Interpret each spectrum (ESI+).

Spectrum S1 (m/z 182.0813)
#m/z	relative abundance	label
182.0810	339	C9H12NO3+ precursor
165.0550	384	C9H9O3+ (NH3 lost)
164.0708	67
154.0859	77
147.0446	142	C9H7O2+ (H2O + NH3 lost)
143.0957	35
137.0793	58
136.0758	1000	C8H10NO+ (CH2O2 lost)
123.0441	375	C7H7O2+ (C2H5NO lost)
119.0492	244	C8H7O+ (CH5NO2 lost)
111.0734	40
91.0542	53	C7H7+ (C2H5NO3 lost)
Identity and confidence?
C9H11NO3, seen as [M+H]+. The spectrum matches Tyrosine, NC(Cc1ccc(O)cc1)C(=O)O (MSI level 2). Stereochemistry is not determined. (Carboxylic acids and derivatives). It comes off at 0.5 min.

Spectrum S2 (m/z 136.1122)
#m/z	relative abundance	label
136.1121	1000	C9H14N+ precursor
121.0886	68	C8H11N+•
119.0497	12
91.0543	44	C7H7+ (C2H7N lost)
76.9331	11
55.9348	6
Identity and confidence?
Composition C9H14N+; not identified further. Confidence 1.00. It comes off at 0.8 min.

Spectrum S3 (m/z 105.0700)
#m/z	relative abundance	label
105.0699	1000	C8H9+ precursor
103.0543	198
95.0491	33
80.0578	7
79.0544	251	C6H7+ (C2H2 lost)
60.0812	41
59.9223	6
58.0657	10
53.0391	62	C4H5+ (C4H4 lost)
Identity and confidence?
Composition C8H9+; not identified further. Confidence 1.00. It comes off at 0.8 min.

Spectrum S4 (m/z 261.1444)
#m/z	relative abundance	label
244.1179	56	C11H18NO5+ (NH3 lost)
198.1129	157	C10H16NO3+ (CH5NO2 lost)
174.8323	39
170.0304	43
132.1019	450	C6H14NO2+
130.0500	147	C5H8NO3+
111.9075	39
86.0965	1000	C5H12N+
84.0811	39
84.0445	280	C4H6NO+
Identity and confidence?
[M+H]+ of gamma-Glutamylleucine (C11H20N2O5); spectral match. CC(C)CC(N=C(O)CCC(N)C(=O)O)C(=O)O Stereochemistry is not determined. Class: Organic acids and derivatives / Carboxylic acids and derivatives. It comes off at 0.9 min.

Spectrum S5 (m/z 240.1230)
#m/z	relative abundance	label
240.1227	1000	C12H18NO4+ precursor
205.8942	71
140.0703	669	C7H10NO2+
101.9143	49
101.0599	271	C5H9O2+
83.0493	78	C5H7O+
55.0547	103	C4H7+
Annotation?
Composition C12H18NO4+; not identified further. Confidence 0.99. It comes off at 1.2 min.
Candidates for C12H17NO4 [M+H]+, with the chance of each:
CCc1c(O)c(=O)ccn1CCCCC(=O)O (in silico) (0.17)
other (0.83)

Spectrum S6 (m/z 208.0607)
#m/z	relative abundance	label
208.0612	174	C10H10NO4+ precursor
162.0550	1000	C9H8NO2+ (CH2O2 lost)
149.0602	176	C9H9O2+ (CHNO2 lost)
148.8123	30
143.9975	31
84.9602	147
Best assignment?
Ion C10H10NO4+, likely [M+H]+ of C10H9NO4; structure open. Confidence 0.91. It comes off at 2.0 min.

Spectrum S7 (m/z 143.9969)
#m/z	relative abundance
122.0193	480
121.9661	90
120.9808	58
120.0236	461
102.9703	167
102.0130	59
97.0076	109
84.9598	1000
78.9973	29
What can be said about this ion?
No confident match or formula. It comes off at 2.6 min.

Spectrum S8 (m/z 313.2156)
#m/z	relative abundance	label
313.2160	1000	C21H29O2+ precursor
295.2060	311	C21H27O+ (H2O lost)
251.1793	73	C19H23+ (C2H6O2 lost)
225.1649	57
201.1268	88	C14H17O+
195.1167	96	C15H15+
183.1161	81	C14H15+
171.1171	68	C13H15+
169.1012	66	C13H13+
159.1169	86	C12H15+
143.0854	70	C11H11+
126.0912	116
119.0856	59	C9H11+
85.0648	75	C5H9O+
What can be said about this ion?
Composition C21H29O2+; not identified further. Likely class: Steroids and steroid derivatives. Confidence 1.00. It comes off at 3.3 min.
Candidates, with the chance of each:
CC(=O)C1CCC2C3=CC=C4CC(O)CCC4(C)C3=CCC12C as [M+H]+ (0.22)
CC(=O)C1CCC2(O)C3CC=C4CC(O)CCC4(C)C3CC(O)C12C as [M+H-2H2O]+ (0.04)
other (0.74)

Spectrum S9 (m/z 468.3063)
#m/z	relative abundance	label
468.3085	308	C24H42N3O6+ precursor
156.0768	1000	C6H10N3O2+
130.9880	58
129.9606	58
117.0389	55
110.0714	560	C5H8N3+
What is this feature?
Composition C24H42N3O6+; not identified further. Likely class: Carboxylic acids and derivatives. Confidence 0.94. It comes off at 3.8 min.

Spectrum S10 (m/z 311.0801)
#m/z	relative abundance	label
311.0802	1000	C12H15N4O4S+ precursor
293.2105	41
245.1035	165	C12H13N4O2+ (H2O2S lost)
218.0242	48
156.0767	820	C6H10N3O2+ (piece *Nc1cc(OC)nc(OC)n1)
156.0113	725	C6H6NO2S+ (piece *S(=O)(=O)c1ccc(N)cc1)
136.9930	39
125.9658	37
108.0442	358	C6H6NO+
93.0700	39
77.0164	33
Annotation?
Level 2: Sulfadimethoxine | C12H14N4O4S | [M+H]+ | COc1cc(NS(=O)(=O)c2ccc(N)cc2)nc(OC)n1. Class: Benzenoids > Benzene and substituted derivatives. It comes off at 3.8 min.

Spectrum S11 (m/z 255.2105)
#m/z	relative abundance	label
255.2105	1000	C19H27+ precursor
232.9283	60
204.9333	60
185.1326	38	C14H17+ (C5H10 lost)
173.1328	105	C13H17+ (C6H10 lost)
159.1165	128	C12H15+ (C7H12 lost)
158.9276	50
147.1164	62	C11H15+
145.1011	129	C11H13+
131.0852	42	C10H11+
107.0852	45	C8H11+
95.0857	41	C7H11+
93.0698	38	C7H9+
84.9596	40
What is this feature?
Composition C19H27+; not identified further. Confidence 1.00. It comes off at 3.9 min.
Candidates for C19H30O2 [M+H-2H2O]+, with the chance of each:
CC12C=CCC1C1C(O)CC3CC(O)CCC3(C)C1CC2 (0.07)
CC12C=CC3C(CCC4CC(O)CCC43C)C1CCC2O (0.05)
Cetadiol, CC12CCC3C(CC=C4CC(O)CCC43C)C1CC(O)C2 (0.03)
other (0.85)

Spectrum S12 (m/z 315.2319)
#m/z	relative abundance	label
315.2314	1000	C21H31O2+ precursor
297.2205	677	C21H29O+ (H2O lost)
279.2111	238	C21H27+ (2 H2O lost)
185.1325	172	C14H17+
173.1323	220	C13H17+
159.1173	243	C12H15+
157.1015	199	C12H13+
147.1170	258	C11H15+
145.1014	271	C11H13+
121.1014	103	C9H13+
107.0856	182	C8H11+
95.0857	230	C7H11+
93.0699	181	C7H9+
85.0650	99	C5H9O+
Best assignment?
Composition C21H31O2+; not identified further. Likely class: Steroids and steroid derivatives. Confidence 1.00. It comes off at 4.0 min.
Candidates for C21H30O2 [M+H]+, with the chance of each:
CC(=O)C1CCC2=C3CC=C4CC(O)CCC4(C)C3CCC21C (0.24)
other (0.76)

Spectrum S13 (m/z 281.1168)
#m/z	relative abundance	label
281.1169	205	C18H17O3+ precursor
263.1063	173	C18H15O2+ (H2O lost)
245.0957	67	C18H13O+ (2 H2O lost)
235.1116	22
149.0597	83	C9H9O2+
134.0680	36
133.0647	1000	C9H9O+
107.0491	66	C7H7O+
105.0698	44	C8H9+
What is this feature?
Composition C18H17O3+; not identified further. Likely class: Furanoid lignans. Confidence 0.98. It comes off at 4.3 min.

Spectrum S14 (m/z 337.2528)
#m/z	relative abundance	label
337.2516	1000	C24H33O+ precursor
319.2423	317	C24H31+ (H2O lost)
307.3488	80
223.1484	95	C17H19+
199.1483	75	C15H19+
159.1168	112	C12H15+
50.9310	57
Best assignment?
Best ion formula, uncertain: C24H33O+. Confidence 0.82. It comes off at 4.3 min.

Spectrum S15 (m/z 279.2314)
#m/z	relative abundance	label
279.2315	770	C18H31O2+ precursor
261.2207	137	C18H29O+ (H2O lost)
149.1327	162	C11H17+
137.1321	191	C10H17+
135.1167	163	C10H15+
123.1166	209	C9H15+
121.1011	192	C9H13+
109.1011	304	C8H13+
107.0856	135	C8H11+
95.0855	962	C7H11+
93.0699	151	C7H9+
85.1015	185	C6H13+
81.0700	1000	C6H9+
67.0545	761	C5H7+
Annotation?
Composition C18H31O2+; not identified further. Likely class: Fatty Acyls. Confidence 1.00. It comes off at 4.6 min.

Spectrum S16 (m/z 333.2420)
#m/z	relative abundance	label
333.2424	423	C21H33O3+ precursor
315.2317	1000	C21H31O2+ (H2O lost)
297.2206	764	C21H29O+ (2 H2O lost)
273.2210	372	C19H29O+ (C2H4O2 lost)
255.2102	493	C19H27+ (C2H6O3 lost)
147.1170	423	C11H15+
145.1008	230	C11H13+
135.1171	381	C10H15+
133.1012	290	C10H13+
121.1009	347	C9H13+
119.0855	225	C9H11+
109.1012	390	C8H13+
107.0856	393	C8H11+
95.0855	589	C7H11+
Annotation?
Ion C21H33O3+, likely [M+H]+ of C21H32O3; structure open. Confidence 0.86. It comes off at 4.8 min.
Candidates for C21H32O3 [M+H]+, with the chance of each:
Alfaxalone, CC(=O)C1CCC2C3CCC4CC(O)CCC4(C)C3C(=O)CC12C (0.24)
CC(=O)C1CCC2C3CCC4CCC(O)CC4(C)C3C(=O)CC12C (0.06)
CC(=O)C1CCC2C3CCC4CCCC(O)C4(C)C3C(=O)CC12C (0.05)
CC(=O)C1CCC2C3CCC4CC(O)C(=O)CC4(C)C3CCC12C (0.05)
CC(=O)C1CCC2(C)C(CCC3C4CCC(=O)OC4(C)CCC32)C1 (in silico) (0.03)
other (0.57)

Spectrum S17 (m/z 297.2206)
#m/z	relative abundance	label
297.2209	1000	C21H29O+ precursor
279.2095	145	C21H27+ (H2O lost)
253.1950	110	C19H25+ (C2H4O lost)
239.1795	106	C18H23+ (C3H6O lost)
232.9285	102
223.1478	101	C17H19+ (C4H10O lost)
183.1165	84	C14H15+
171.1167	162	C13H15+
159.1170	104	C12H15+
157.1012	92	C12H13+
121.1011	126	C9H13+
107.0856	103	C8H11+
95.0857	88	C7H11+
85.0648	130	C5H9O+
Annotation?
Composition C21H29O+; not identified further. Likely class: Steroids and steroid derivatives. Confidence 0.96. It comes off at 4.8 min.

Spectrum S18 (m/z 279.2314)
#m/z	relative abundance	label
279.2340	371	C18H31O2+ precursor
173.1328	145
149.1326	135	C11H17+
137.1324	127	C10H17+
135.1163	94	C10H15+
123.1169	247	C9H15+
121.1013	160	C9H13+
109.1012	451	C8H13+
107.0859	94	C8H11+
95.0855	1000	C7H11+
93.0700	107	C7H9+
81.0700	900	C6H9+
69.0703	110	C5H9+
67.0546	623	C5H7+
Which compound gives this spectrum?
Composition C18H31O2+; not identified further. Likely class: Fatty Acyls. Confidence 1.00. It comes off at 4.8 min.

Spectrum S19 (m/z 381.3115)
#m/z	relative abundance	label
381.3128	262	C22H41N2O3+ precursor
364.3057	143
363.3004	1000	C22H39N2O2+ (H2O lost)
346.2743	438	C22H36NO2+ (H2O + NH3 lost)
292.2256	302
275.2000	95
163.0753	151	C10H11O2+
151.0757	82	C9H11O2+
83.0857	43	C6H11+
81.0703	46	C6H9+
72.0811	390	C4H10N+
69.0702	84	C5H9+
Which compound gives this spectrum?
Ion C22H41N2O3+, likely [M+H]+ of C22H40N2O3; structure open. Confidence 0.94. It comes off at 4.9 min.

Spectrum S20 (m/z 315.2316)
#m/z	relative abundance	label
315.2315	1000	C21H31O2+ precursor
297.2210	250	C21H29O+ (H2O lost)
255.2102	224	C19H27+ (C2H4O2 lost)
187.1483	124	C14H19+
175.1478	127	C13H19+
173.1322	122	C13H17+
161.1323	117	C12H17+
147.1169	204	C11H15+
133.1011	135	C10H13+
119.0854	137	C9H11+
109.1011	123	C8H13+
107.0854	158	C8H11+
95.0855	226	C7H11+
85.0648	191	C5H9O+
Identity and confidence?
Composition C21H31O2+; not identified further. Likely class: Steroids and steroid derivatives. Confidence 1.00. It comes off at 5.0 min.

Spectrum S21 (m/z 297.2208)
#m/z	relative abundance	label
297.2205	1000	C21H29O+ precursor
279.2087	177
253.1953	135	C19H25+ (C2H4O lost)
241.1582	183	C17H21O+ (C4H8 lost)
232.9281	125
227.1424	108	C16H19O+ (C5H10 lost)
223.1481	232	C17H19+ (C4H10O lost)
197.1321	100	C15H17+
183.1166	135	C14H15+
171.1167	137	C13H15+
159.1170	138	C12H15+
95.0853	165	C7H11+
85.0648	746	C5H9O+
81.0698	104	C6H9+
Annotation?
Composition C21H29O+; not identified further. Likely class: Steroids and steroid derivatives. Confidence 0.96. It comes off at 5.1 min.

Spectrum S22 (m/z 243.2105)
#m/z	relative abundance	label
243.2105	1000	C18H27+ precursor
187.1482	107	C14H19+ (C4H8 lost)
173.1326	76	C13H17+ (C5H10 lost)
161.1322	179	C12H17+ (C6H10 lost)
159.1170	81	C12H15+ (C6H12 lost)
147.1167	173	C11H15+ (C7H12 lost)
145.1009	84	C11H13+ (C7H14 lost)
135.1168	121	C10H15+
133.1009	100	C10H13+
131.0855	83	C10H11+
121.1010	122	C9H13+
119.0854	71	C9H11+
95.0854	122	C7H11+
81.0701	77	C6H9+
What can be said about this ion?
Composition C18H27+; not identified further. Confidence 1.00. It comes off at 5.3 min.

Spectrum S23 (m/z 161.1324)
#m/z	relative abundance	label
161.1325	1000	C12H17+ precursor
144.0442	35
133.1012	383	C10H13+ (C2H4 lost)
119.9569	47
119.0855	605	C9H11+ (C3H6 lost)
111.9682	56
105.0698	436	C8H9+ (C4H8 lost)
95.0854	36	C7H11+ (C5H6 lost)
93.0697	88	C7H9+ (C5H8 lost)
91.0543	198	C7H7+ (C5H10 lost)
81.0699	133	C6H9+ (C6H8 lost)
79.0545	84	C6H7+ (C6H10 lost)
69.0701	39	C5H9+ (C7H8 lost)
67.0547	44	C5H7+ (C7H10 lost)
Which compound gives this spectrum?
Composition C12H17+; not identified further. Confidence 1.00. It comes off at 5.3 min.

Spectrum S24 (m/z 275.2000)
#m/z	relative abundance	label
275.2001	1000	C18H27O2+ precursor
257.1891	168	C18H25O+ (H2O lost)
239.1794	138	C18H23+ (2 H2O lost)
161.1325	211	C12H17+
147.1169	291	C11H15+
135.1169	170	C10H15+
133.1011	244	C10H13+
121.1011	183	C9H13+
119.0855	157	C9H11+
109.1012	157	C8H13+
107.0855	192	C8H11+
105.0698	217	C8H9+
95.0855	252	C7H11+
81.0701	132	C6H9+
Which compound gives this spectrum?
Composition C18H27O2+; not identified further. Likely class: Fatty Acyls. Confidence 1.00. It comes off at 5.7 min.

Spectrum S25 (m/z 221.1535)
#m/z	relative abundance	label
221.1537	674	C14H21O2+ precursor
203.1430	336	C14H19O+ (H2O lost)
185.1325	185	C14H17+ (2 H2O lost)
175.1481	156	C13H19+ (CH2O2 lost)
165.0910	103	C10H13O2+ (C4H8 lost)
161.1325	1000	C12H17+ (C2H4O2 lost)
159.1168	179	C12H15+ (C2H6O2 lost)
156.9694	242
133.1013	95	C10H13+ (C4H8O2 lost)
119.0854	192	C9H11+
107.0855	362	C8H11+
105.0699	188	C8H9+
93.0698	168	C7H9+
81.0700	145	C6H9+
Which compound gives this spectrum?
Composition C14H21O2+; not identified further. Confidence 1.00. It comes off at 5.7 min.

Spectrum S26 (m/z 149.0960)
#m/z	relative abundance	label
149.0961	1000	C10H13O+ precursor
131.0860	6
123.0804	7	C8H11O+ (C2H2 lost)
121.1012	165	C9H13+ (CO lost)
121.0284	13
119.0855	10	C9H11+ (CH2O lost)
107.0854	22	C8H11+ (C2H2O lost)
105.0698	80	C8H9+ (C2H4O lost)
105.0334	59	C7H5O+ (C3H8 lost)
93.0699	174	C7H9+ (C3H4O lost)
91.0542	30	C7H7+ (C3H6O lost)
81.0698	13	C6H9+ (C4H4O lost)
79.0542	42	C6H7+ (C4H6O lost)
Annotation?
Composition C10H13O+; not identified further. Confidence 1.00. It comes off at 5.8 min.

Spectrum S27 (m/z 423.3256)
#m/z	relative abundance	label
423.3251	1000	C29H43O2+ precursor
201.1643	376	C15H21+
189.1645	405	C14H21+
187.1485	406	C14H19+
175.1485	511	C13H19+
173.1333	358	C13H17+
147.1174	421	C11H15+
145.1017	446	C11H13+
133.1019	372	C10H13+
119.0862	379	C9H11+
109.1017	411	C8H13+
107.0861	411	C8H11+
95.0857	658	C7H11+
81.0705	417	C6H9+
Which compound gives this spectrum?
Composition C29H43O2+; not identified further. Confidence 1.00. It comes off at 6.0 min.

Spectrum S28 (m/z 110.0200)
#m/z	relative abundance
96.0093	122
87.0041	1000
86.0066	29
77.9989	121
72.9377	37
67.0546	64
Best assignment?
Not annotated. It comes off at 6.0 min.

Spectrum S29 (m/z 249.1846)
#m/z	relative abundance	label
249.1839	1000	C16H25O2+ precursor
239.0850	76
231.1741	96	C16H23O+ (H2O lost)
193.1225	420	C12H17O2+ (C4H8 lost)
189.1630	376	C14H21+ (C2H4O2 lost)
163.9469	67
142.8864	75
128.8605	83
95.0857	85	C7H11+
63.0054	59
57.0702	108	C4H9+
Best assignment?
Composition C16H25O2+; not identified further. Confidence 1.00. It comes off at 6.3 min.

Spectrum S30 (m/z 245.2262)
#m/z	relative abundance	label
245.2263	1000	C18H29+ precursor
175.1483	163	C13H19+ (C5H10 lost)
161.1324	221	C12H17+ (C6H12 lost)
147.1168	202	C11H15+ (C7H14 lost)
135.1169	112	C10H15+
133.1010	206	C10H13+
121.1010	196	C9H13+
119.0852	154	C9H11+
109.1013	96	C8H13+
107.0855	110	C8H11+
95.0854	217	C7H11+
91.0544	120	C7H7+
81.0701	159	C6H9+
67.0545	96	C5H7+
Which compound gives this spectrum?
Composition C18H29+; not identified further. Confidence 1.00. It comes off at 6.5 min.

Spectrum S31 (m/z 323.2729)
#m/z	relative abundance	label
323.2730	1000	C24H35+ precursor
227.1799	88	C17H23+ (C7H12 lost)
213.1635	104	C16H21+
187.1483	66	C14H19+
173.1321	59	C13H17+
161.1323	79	C12H17+
159.1170	96	C12H15+
149.1325	69	C11H17+
145.1012	68	C11H13+
135.1166	85	C10H15+
121.1010	61	C9H13+
109.1011	74	C8H13+
95.0854	118	C7H11+
81.0700	101	C6H9+
Which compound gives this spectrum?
Composition C24H35+; not identified further. Confidence 0.94. It comes off at 6.6 min.

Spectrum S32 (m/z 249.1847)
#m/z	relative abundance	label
249.1845	1000	C16H25O2+ precursor
231.1730	142
193.1225	79	C12H17O2+ (C4H8 lost)
189.1641	101	C14H21+ (C2H4O2 lost)
175.1123	73	C12H15O+ (C4H10O lost)
147.1166	85	C11H15+
135.1167	667	C10H15+
133.1012	149	C10H13+
121.1016	271	C9H13+
119.0858	102	C9H11+
107.0858	246	C8H11+
95.0858	291	C7H11+
93.0700	317	C7H9+
81.0703	179	C6H9+
Best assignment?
Composition C16H25O2+; not identified further. Confidence 1.00. It comes off at 6.6 min.

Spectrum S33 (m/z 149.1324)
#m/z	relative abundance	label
149.1324	1000	C11H17+ precursor
121.1011	223	C9H13+ (C2H4 lost)
121.0283	33
107.0855	492	C8H11+ (C3H6 lost)
105.0700	33	C8H9+ (C3H8 lost)
95.0855	24
93.0698	615	C7H9+ (C4H8 lost)
91.0541	59	C7H7+ (C4H10 lost)
81.0700	384	C6H9+ (C5H8 lost)
79.0544	168	C6H7+ (C5H10 lost)
69.0701	96	C5H9+ (C6H8 lost)
67.0547	113	C5H7+ (C6H10 lost)
65.0390	22
55.0547	26	C4H7+ (C7H10 lost)
Which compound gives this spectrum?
Composition C11H17+; not identified further. Confidence 1.00. It comes off at 6.6 min.

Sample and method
Organism or sample type: Rattus
Instrument: Q Exactive
Preparation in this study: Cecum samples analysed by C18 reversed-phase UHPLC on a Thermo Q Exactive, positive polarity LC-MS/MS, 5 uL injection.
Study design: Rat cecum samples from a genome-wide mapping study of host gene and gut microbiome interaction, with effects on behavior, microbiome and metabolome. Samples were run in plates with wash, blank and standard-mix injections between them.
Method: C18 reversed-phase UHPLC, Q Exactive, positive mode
Material: cecum
Project: SEED - Rat Cecum
Keywords: SEED, CMI, rat, cecum
